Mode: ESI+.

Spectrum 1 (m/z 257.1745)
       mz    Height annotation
   85.065       9.3  C5H9O+
   95.049       9.3  C6H7O+
   99.044      12.2 C5H7O2+
  101.060       8.1 C5H9O2+
  102.091      16.1
  111.080     100.0 C7H11O+
  123.080       9.7 C8H11O+
  123.117       9.4  C9H15+
  125.096      18.2
  141.091       8.3 C8H13O2+
  181.122      10.4 C11H17O2+
  199.096       8.6 C10H15O4+
  221.153      15.3 C14H21O2+
  239.164      10.5 C14H23O3+
Annotation: The ion is C14H25O4+. Estimated probability 0.99. tR 2.8 min.

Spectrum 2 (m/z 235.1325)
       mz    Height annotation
   69.034      19.8  C4H5O+
   87.044       9.7 C4H7O2+
   95.049      10.7  C6H7O+
   99.044      12.1 C5H7O2+
  109.065       9.8  C7H9O+
  131.085       9.7 C10H11+
  157.101       9.1 C12H13+
  171.117      15.5 C13H15+
  175.076       9.0 C11H11O2+
  175.111      13.5 C12H15O+
  181.100      15.2 C14H13+
  199.112     100.0 C14H15O+
  217.122      47.9 C14H17O2+
  235.131      45.0 C14H19O3+ (precursor)
Annotation: The ion is C14H19O3+. Estimated probability 1.00. tR 2.8 min.

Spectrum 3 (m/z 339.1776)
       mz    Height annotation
   69.033       2.2  C4H5O+
   87.044       1.8 C4H7O2+
   99.044       2.3 C5H7O2+
  107.049       2.6  C7H7O+
  181.049      16.1 C9H9O4+
  184.057       3.4
  193.062       2.9
  219.017       2.1
  237.028       3.2
  250.078       5.7
  298.069       1.8
  321.130       6.4
  321.167       3.7 C16H26NaO5+
  339.177     100.0 C16H28NaO6+ (precursor)
Annotation: Ion C16H28NaO6+, likely [M+Na]+ of C16H28O6; structure open. Estimated probability 0.98. tR 2.8 min.
Candidates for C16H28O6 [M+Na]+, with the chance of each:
CCCC(O)CC1CC(O)C=CC(O)C(O)C(C)(C)C(=O)O1 (0.13)
something else (0.87)

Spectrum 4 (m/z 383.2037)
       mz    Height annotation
   99.044       1.0 C5H7O2+
  167.068       1.1 C7H12NaO3+
  211.094       1.4 C9H16NaO4+
  227.088       0.8 C9H16NaO5+
  234.990       1.3
  251.124       1.0
  283.150       0.9
  307.151       2.1 C15H24NaO5+
  325.161       3.2 C15H26NaO6+
  347.184       1.3
  365.155       1.4
  365.194       9.9 C18H30NaO6+
  366.198       1.3
  383.205     100.0 C18H32NaO7+ (precursor)
Annotation: Ion C18H32NaO7+, likely [M+Na]+ of C18H32O7; structure open. Estimated probability 0.95. tR 2.9 min.

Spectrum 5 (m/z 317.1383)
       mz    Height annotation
   99.044      18.1 C5H7O2+
  123.044      13.7 C7H7O2+
  137.060     100.0 C8H9O2+
  147.044      13.3 C9H7O2+
  149.060      52.5 C9H9O2+
  150.063      20.8
  151.075      88.9 C9H11O2+
  157.065      13.8 C11H9O+
  175.075      50.4 C11H11O2+
  253.086      14.2 C16H13O3+
  271.096      45.9 C16H15O4+
  273.112      20.3 C16H17O4+
  299.127      19.7 C18H19O4+
  317.138      13.3 C18H21O5+ (precursor)
Annotation: The ion is C18H21O5+. Estimated probability 1.00. tR 3.0 min.

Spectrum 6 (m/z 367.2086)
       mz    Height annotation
   99.044       1.9 C5H7O2+
  109.065       1.0  C7H9O+
  123.080       1.1 C8H11O+
  207.099       2.2 C10H16NaO3+
  211.093       1.6 C9H16NaO4+
  234.123       2.0
  251.125       1.7 C12H20NaO4+
  267.157       1.7 C13H24NaO4+
  309.131       1.4 C14H22NaO6+
  309.166      10.2 C15H26NaO5+
  310.171       1.1
  349.161       4.1
  349.199       5.3 C18H30NaO5+
  367.209     100.0 C18H32NaO6+ (precursor)
Annotation: Ion C18H32NaO6+, likely [M+Na]+ of C18H32O6; structure open. Estimated probability 0.92. tR 3.0 min.

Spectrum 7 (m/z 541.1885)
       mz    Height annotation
  151.039       5.0 C8H7O3+
  181.049       7.9 C9H9O4+
  185.042       3.5 C6H10NaO5+
  205.047       3.5 C9H10NaO4+
  219.101      25.0 C13H15O3+
  220.105       5.2
  234.086       5.1 C11H15NaO4+•
  235.094       3.4 C11H16NaO4+
  329.084      11.4 C12H18NaO9+
  397.146       4.5 C17H26NaO9+
  479.188      10.2 C22H32NaO10+
  481.168       5.5 C21H30NaO11+
  523.270       3.4
  541.189     100.0 C23H34NaO13+ (precursor)
Annotation: Ion C23H34NaO13+, likely [M+Na]+ of C23H34O13; structure open. Class: Saccharolipids. Estimated probability 0.99. tR 3.1 min.

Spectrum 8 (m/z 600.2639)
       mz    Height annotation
  187.075       3.1 C12H11O2+
  205.047      17.4
  206.050       6.4
  219.101       2.5 C13H15O3+
  249.112     100.0 C14H17O4+
  250.115       7.8
  251.127       2.2 C14H19O4+
  267.123       3.3 C14H19O5+
Annotation: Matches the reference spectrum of Lyoniresinol 9'-glucoside. Formula C28H38O13, ion [M+NH4]+, structure COc1cc(C2c3c(cc(OC)c(O)c3OC)CC(CO)C2COC2OC(CO)C(O)C(O)C2O)cc(OC)c1O. The isomer COc1cc(C2c3cc(OC)c(OC4OC(CO)C(O)C(O)C4O)c(OC)c3CC(CO)C2CO)cc(OC)c1O fits about as well. Belongs to Lignans, neolignans and related compounds > Lignan glycosides. tR 3.1 min.

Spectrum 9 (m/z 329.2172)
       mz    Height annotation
   70.065       9.6  C4H8N+
   95.085       8.7  C7H11+
   99.044       6.4 C5H7O2+
  112.087       6.9 C5H10N3+
  116.070       7.9 C5H10NO2+
  127.075       5.6 C7H11O2+
  137.096       6.0 C9H13O+
  155.106      35.1 C9H15O2+
  158.092      17.8 C6H12N3O2+
  175.119      28.3 C6H15N4O2+
  211.075       5.3
  237.091      12.7
  311.125       7.3
  329.218     100.0 C15H29N4O4+ (precursor)
Annotation: Ion C15H29N4O4+, likely [M+H]+ of C15H28N4O4; structure open. Class: Carboxylic acids and derivatives. Estimated probability 0.95. tR 3.2 min.

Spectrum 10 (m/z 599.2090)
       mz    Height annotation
  181.049       2.0
  205.047     100.0 C9H10NaO4+
  206.050       5.3
  219.063       3.0
  249.112      31.4 C14H17O4+
  599.209      80.2 C29H36NaO12+ (precursor)
Annotation: Ion C29H36NaO12+, likely [M+Na]+ of C29H36O12; structure open. Estimated probability 0.99. tR 3.2 min.

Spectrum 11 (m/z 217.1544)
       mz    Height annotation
   60.045      24.1 C2H6NO+
   71.085      18.5  C5H11+
   74.060      12.3 C3H8NO+
   85.040      46.5 C3H5N2O+
   87.055      34.7 C3H7N2O+
   99.080      20.2 C6H11O+
  103.050       7.9 C3H7N2O2+
  107.085       7.3  C8H11+
  114.128      22.6 C7H16N+
  125.096      12.4
  142.122      51.5 C8H16NO+
  157.122      19.3 C9H17O2+
  185.128       7.7 C9H17N2O2+
  217.154     100.0 C10H21N2O3+ (precursor)
Annotation: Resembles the [M+NH4]+ spectrum of prima-1 (O=C1C2CCN(CC2)C1(CO)CO, m/z 203.1390); the precursor differs by +CH2. (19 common, 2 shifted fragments) Ion C10H21N2O3+, neutral C10H17NO3. Reads as one more CH2 (methylated form or homolog). The formula is firmer than the structure. tR 3.2 min.

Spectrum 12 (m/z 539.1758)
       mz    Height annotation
   81.033       2.8
  125.060       4.4 C7H9O2+
  137.059       2.8
  151.039       4.9 C8H7O3+
  155.070       3.8
  179.070       4.6 C10H11O3+
  181.049     100.0 C9H9O4+
  182.053       5.3
  189.091       2.7
  197.081      15.7 C10H13O4+
  199.060       7.0 C9H11O5+
  219.101      23.2 C13H15O3+
  325.092       6.5 C15H17O8+
  343.102       3.3
Annotation: The ion is C25H31O13+. Class: Tannins. Estimated probability 0.99. tR 3.3 min.

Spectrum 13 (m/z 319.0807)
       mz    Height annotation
   71.049       3.0
   99.044      16.1 C5H7O2+
  101.060       5.1 C5H9O2+
  123.044      15.0 C7H7O2+
  147.044      17.9 C9H7O2+
  165.054      15.6 C9H9O3+
  165.091       3.6
  167.034     100.0 C8H7O4+
  168.037       4.3
  179.034       3.6
  183.101       3.4
  197.044       3.6
  283.153       6.1
  319.083       5.0 C16H15O7+ (precursor)
Annotation: Ion C16H15O7+, likely [M+H]+ of C16H14O7; structure open. Class: Flavonoids. Estimated probability 0.98. tR 3.4 min.
Candidates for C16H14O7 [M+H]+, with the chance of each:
O=Cc1c(O)cc(O)c2c1OC(c1ccc(O)c(O)c1)C(O)C2 (0.09)
O=Cc1c(O)cc2c(c1O)CC(O)C(c1ccc(O)c(O)c1)O2 (0.08)
something else (0.83)

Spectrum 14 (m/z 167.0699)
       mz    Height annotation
   79.054       4.9   C6H7+
   81.070       6.3   C6H9+
   84.960      12.6
   85.065       9.6  C5H9O+
   93.070       6.5   C7H9+
  107.085      19.3
  109.065      12.2  C7H9O+
  109.101      13.7
  121.101      10.2
  123.117       7.1
  125.096       5.8
  131.085       4.2
  149.096      10.6
  167.070     100.0 C9H11O3+ (precursor)
Annotation: The ion is C9H11O3+. Possibly formed in the source. Estimated probability 1.00. tR 3.5 min.

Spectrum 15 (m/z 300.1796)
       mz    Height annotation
   99.044      43.5 C5H7O2+
  101.060      20.2 C5H9O2+
  107.049      23.9  C7H7O+
  133.101      18.4 C10H13+
  137.096      17.2 C9H13O+
  161.096      13.6 C11H13O+
  183.102      24.3 C10H15O3+
  205.122      31.4 C13H17O2+
  223.133      72.2 C13H19O3+
  241.086      15.8
  247.133      42.0 C15H19O3+
  265.143     100.0 C15H21O4+
  282.181      41.2
  283.154      54.3 C15H23O5+
Annotation: Ion C15H26NO5+, likely [M+NH4]+ of C15H22O5; structure open. Estimated probability 0.95. tR 3.8 min.

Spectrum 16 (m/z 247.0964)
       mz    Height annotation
  124.087      29.9
  159.080      12.8 C11H11O+
  161.060      14.9 C10H9O2+
  173.132      10.1
  175.075      18.7 C11H11O2+
  176.083     100.0 C11H12O2+•
  187.075      17.4 C12H11O2+
  187.112      21.7
  189.091      11.9 C12H13O2+
  190.062      42.1 C11H10O3+•
  191.107      17.1 C12H15O2+
  201.127      15.3
  229.122      17.1
  247.096      16.8 C14H15O4+ (precursor)
Annotation: The ion is C14H15O4+. Estimated probability 0.99. tR 3.9 min.

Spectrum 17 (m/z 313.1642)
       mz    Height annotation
   81.070      18.1   C6H9+
   83.085      15.9  C6H11+
   97.065      35.5  C6H9O+
   97.101      51.8  C7H13+
  107.085      18.4  C8H11+
  125.060      73.7 C7H9O2+
  125.096      73.2
  143.070      15.3 C7H11O3+
  151.039     100.0 C8H7O3+
  169.086      14.9 C9H13O3+
  189.112      85.3 C9H17O4+
  277.143      16.9 C16H21O4+
  295.155      44.8
  313.164      48.1 C16H25O6+ (precursor)
Annotation: Ion C16H25O6+, likely [M+H]+ of C16H24O6; structure open. Estimated probability 0.84. tR 4.1 min.

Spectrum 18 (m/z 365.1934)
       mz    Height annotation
   99.044       3.1 C5H7O2+
  107.085       2.0  C8H11+
  109.065       2.8  C7H9O+
  123.042       2.2 C5H8NaO2+
  125.096       2.5
  135.080       1.9 C9H11O+
  178.060       3.2
  191.104       4.8 C10H16NaO2+
  247.130       3.4 C13H20NaO3+
  249.109       2.8 C12H18NaO4+
  249.146       8.6 C13H22NaO3+
  307.152       1.9 C15H24NaO5+
  347.184       4.7
  365.193     100.0 C18H30NaO6+ (precursor)
Annotation: Ion C18H30NaO6+, likely [M+Na]+ of C18H30O6; structure open. Estimated probability 0.90. tR 4.1 min.

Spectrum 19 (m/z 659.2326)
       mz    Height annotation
  137.060       5.9 C8H9O2+
  167.070      16.7 C9H11O3+
  181.049     100.0 C9H9O4+
  182.053       6.5
  207.065       5.0 C11H11O4+
  221.080       8.4 C12H13O4+
  233.080      13.0 C13H13O4+
  235.096      16.0 C13H15O4+
  249.074       4.8
  261.075       5.6 C14H13O5+
  279.086      10.3 C14H15O6+
  353.102       5.5 C20H17O6+
  385.128       8.0 C21H21O7+
  415.138      28.4 C22H23O8+
Annotation: Ion C33H39O14+, likely [M+H]+ of C33H38O14; structure open. Class: Furanoid lignans. Estimated probability 0.98. tR 4.2 min.

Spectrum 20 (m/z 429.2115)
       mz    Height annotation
   83.085      16.6  C6H11+
   93.070      29.4   C7H9+
   97.101      33.2  C7H13+
   99.044      22.7 C5H7O2+
  107.085      23.5  C8H11+
  111.080      18.5 C7H11O+
  121.065      25.0  C8H9O+
  125.096      52.2
  139.075     100.0 C8H11O2+
  149.096      17.2 C10H13O+
  167.070      59.5 C9H11O3+
  189.112      27.5 C9H17O4+
  227.127      29.9 C12H19O4+
  429.210      54.6 C21H33O9+ (precursor)
Annotation: The ion is C21H33O9+. Estimated probability 0.95. tR 4.3 min.

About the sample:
Source given for the study: built environment
MS platform: Q Exactive
Preparation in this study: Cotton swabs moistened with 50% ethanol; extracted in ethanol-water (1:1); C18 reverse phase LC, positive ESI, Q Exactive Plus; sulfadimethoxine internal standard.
Setting: teaching building
Material: metal surface swab
Extract: 50% ethanol
Method: C18 positive ESI Q Exactive Plus
Surface location: elevator_floorButton
Dataset: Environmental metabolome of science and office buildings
